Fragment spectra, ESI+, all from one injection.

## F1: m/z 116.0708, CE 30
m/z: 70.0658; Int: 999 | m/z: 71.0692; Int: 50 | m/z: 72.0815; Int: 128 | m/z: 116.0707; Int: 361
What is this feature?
C5H10NO2+; most likely C5H9NO2 as [M+H]+. No structure assigned. Class: Carboxylic acids and derivatives. Confidence 0.94. tR 2.4 min.
Candidates for C5H9NO2 [M+H]+, with the chance of each: Proline, O=C(O)C1CCCN1, p=17% | 2-imino-3-methylbutanoic acid, CC(C)C(=N)C(=O)O, p=4% | 2-(prop-1-enylamino)acetic acid, CC=CNCC(=O)O, p=3% | none of these, p=76%

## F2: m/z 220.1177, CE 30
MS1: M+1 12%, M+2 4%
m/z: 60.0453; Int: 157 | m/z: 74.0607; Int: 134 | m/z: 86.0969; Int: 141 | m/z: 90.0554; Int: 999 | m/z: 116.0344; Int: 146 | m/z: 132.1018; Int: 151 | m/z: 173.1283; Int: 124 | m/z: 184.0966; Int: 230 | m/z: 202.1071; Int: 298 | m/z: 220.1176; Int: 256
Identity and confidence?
C9H18NO5+; most likely C9H17NO5 as [M+H]+. No structure assigned. Confidence 0.95. tR 2.4 min.
Candidates for C9H17NO5 [M+H]+, with the chance of each: pantothenic acid, CC(C)(CO)C(O)C(=O)NCCC(=O)O, p=41% | none of these, p=59%

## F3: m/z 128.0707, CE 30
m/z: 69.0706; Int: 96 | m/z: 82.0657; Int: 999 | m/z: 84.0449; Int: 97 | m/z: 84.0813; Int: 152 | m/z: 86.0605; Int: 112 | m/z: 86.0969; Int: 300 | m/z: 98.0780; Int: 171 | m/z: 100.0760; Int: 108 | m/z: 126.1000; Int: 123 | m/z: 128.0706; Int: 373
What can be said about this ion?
The ion is C6H10NO2+. Confidence 0.99. tR 2.4 min.

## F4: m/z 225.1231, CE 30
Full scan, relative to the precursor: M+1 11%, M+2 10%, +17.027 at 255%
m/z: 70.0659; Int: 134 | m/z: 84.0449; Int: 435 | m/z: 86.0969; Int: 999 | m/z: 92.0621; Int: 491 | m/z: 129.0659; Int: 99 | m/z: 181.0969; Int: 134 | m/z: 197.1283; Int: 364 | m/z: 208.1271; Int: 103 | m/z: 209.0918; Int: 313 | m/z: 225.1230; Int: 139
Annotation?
The ion is C11H17N2O3+. Confidence 0.99. tR 2.4 min.

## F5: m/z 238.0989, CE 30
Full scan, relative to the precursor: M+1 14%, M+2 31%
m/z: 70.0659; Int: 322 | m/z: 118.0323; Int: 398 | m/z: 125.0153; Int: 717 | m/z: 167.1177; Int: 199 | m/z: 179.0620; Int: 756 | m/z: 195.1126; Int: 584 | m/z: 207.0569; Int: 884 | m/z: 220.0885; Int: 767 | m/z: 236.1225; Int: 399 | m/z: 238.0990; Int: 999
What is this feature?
[M+H]+ of C13H16ClNO: Ketamine, CNC1(c2ccccc2Cl)CCCCC1=O. Class: Benzene and substituted derivatives. Confidence 0.93. tR 2.5 min.
Candidates for C13H16ClNO [M+H]+, with the chance of each: Ketamine, CNC1(c2ccccc2Cl)CCCCC1=O, p=93% | none of these, p=7%

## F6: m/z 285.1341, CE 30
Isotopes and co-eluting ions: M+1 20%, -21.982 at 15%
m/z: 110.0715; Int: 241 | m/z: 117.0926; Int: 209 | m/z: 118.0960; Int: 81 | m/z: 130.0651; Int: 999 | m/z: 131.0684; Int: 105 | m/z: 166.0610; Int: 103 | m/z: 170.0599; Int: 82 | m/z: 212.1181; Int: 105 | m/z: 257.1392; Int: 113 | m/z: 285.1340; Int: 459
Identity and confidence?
Best formula C15H16N4O2 as [M+H]+; not identified further. tR 2.5 min.

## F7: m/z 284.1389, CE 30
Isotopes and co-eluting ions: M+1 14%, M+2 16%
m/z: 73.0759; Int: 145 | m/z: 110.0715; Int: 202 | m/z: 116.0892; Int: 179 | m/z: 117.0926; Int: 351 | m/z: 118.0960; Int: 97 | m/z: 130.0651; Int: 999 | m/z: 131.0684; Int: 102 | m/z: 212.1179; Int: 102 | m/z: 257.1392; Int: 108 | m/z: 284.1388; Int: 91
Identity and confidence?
Peaks explained: 212.1179 C13H14N3+, 130.0651 C9H8N+, 110.0715 C5H8N3+, 73.0759 C3H9N2+. [M+H]+ of C16H17N3O2: cyclo(L-Trp-L-Pro), O=C1NC(Cc2c[nH]c3ccccc23)C(=O)N2CCCC12, or an isomer much like it. Class: Carboxylic acids and derivatives. Confidence 0.97. tR 2.5 min.
Candidates for C16H17N3O2 [M+H]+, with the chance of each: cyclo(L-Trp-L-Pro), O=C1NC(Cc2c[nH]c3ccccc23)C(=O)N2CCCC12, p=97% | none of these, p=3%

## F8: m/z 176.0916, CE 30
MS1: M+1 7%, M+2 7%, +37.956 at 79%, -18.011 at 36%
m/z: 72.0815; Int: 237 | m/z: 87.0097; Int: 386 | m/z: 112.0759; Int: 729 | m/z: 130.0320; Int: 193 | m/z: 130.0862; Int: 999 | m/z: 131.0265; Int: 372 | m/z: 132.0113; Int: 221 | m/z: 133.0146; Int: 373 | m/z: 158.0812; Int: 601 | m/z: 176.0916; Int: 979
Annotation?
Fragments: 158.0812 C7H12NO3+, 130.0862 C6H12NO2+, 112.0759 C6H10NO+, 72.0815 C4H10N+. C7H14NO4+; most likely C7H13NO4 as [M+H]+. No structure assigned. Confidence 0.99. tR 2.6 min.

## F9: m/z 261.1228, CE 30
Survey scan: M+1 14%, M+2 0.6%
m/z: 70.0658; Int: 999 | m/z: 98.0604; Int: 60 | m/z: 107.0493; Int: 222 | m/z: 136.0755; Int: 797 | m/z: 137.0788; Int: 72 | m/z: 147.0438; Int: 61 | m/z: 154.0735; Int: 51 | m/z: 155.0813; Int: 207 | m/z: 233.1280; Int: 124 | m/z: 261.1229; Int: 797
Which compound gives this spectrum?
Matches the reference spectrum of cyclo(tyrosyl-prolyl). Formula C14H16N2O3, ion [M+H]+, structure c1cc(CC2N=C(O)C3CCCN3C2=O)ccc1O. Regioisomers cannot be ruled out by MS2. tR 2.6 min.

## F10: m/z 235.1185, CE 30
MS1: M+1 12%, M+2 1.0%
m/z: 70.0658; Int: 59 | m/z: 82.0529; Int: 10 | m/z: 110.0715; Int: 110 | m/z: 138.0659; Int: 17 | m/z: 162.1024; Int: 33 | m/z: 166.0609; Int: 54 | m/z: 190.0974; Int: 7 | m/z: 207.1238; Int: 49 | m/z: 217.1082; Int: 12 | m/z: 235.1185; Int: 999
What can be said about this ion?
Neutral formula C11H14N4O2 ([M+H]+); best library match Cyclo(his-pro), SMILES O=C1NC(Cc2cnc[nH]2)C(=O)N2CCCC12. A positional isomer or stereoisomer could give the same spectrum. tR 2.6 min.

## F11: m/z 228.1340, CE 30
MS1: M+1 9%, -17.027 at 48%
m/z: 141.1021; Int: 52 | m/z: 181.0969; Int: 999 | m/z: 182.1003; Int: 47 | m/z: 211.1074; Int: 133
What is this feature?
C10H18N3O3+; most likely C10H14N2O3 as [M+NH4]+. No structure assigned. Confidence 0.88. tR 2.6 min.

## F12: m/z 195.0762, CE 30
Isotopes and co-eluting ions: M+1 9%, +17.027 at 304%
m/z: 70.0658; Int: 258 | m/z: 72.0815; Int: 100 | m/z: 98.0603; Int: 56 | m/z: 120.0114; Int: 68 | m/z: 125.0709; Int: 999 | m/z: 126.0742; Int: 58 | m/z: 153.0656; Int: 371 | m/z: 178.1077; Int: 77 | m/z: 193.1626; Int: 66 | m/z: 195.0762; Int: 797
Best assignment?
The ion is C9H11N2O3+. Confidence 1.00. tR 2.6 min.
Candidates for C9H12N2O4 [M+H-H2O]+, with the chance of each: O=C(O)CC1NC(=O)C2CCCN2C1=O, p=42% | none of these, p=58%

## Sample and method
Organism or sample type: Mus musculus gut microbiota
Mass spectrometer: Thermo Q Exactive Orbitrap
Study design: Fecal microbiota from mice were cultured anaerobically with 13C-labelled inulin or 13C-cellulose to trace fiber-derived metabolites. The design pairs each mouse sample across the two fibers, and the culture medium was analysed by stable isotope-resolved metabolomics.
Sample: method: HILIC positive mode; dose: 4 g/L; treatment: 13C-inulin; material: culture medium of fecal microbiota; time: 24 h
Project: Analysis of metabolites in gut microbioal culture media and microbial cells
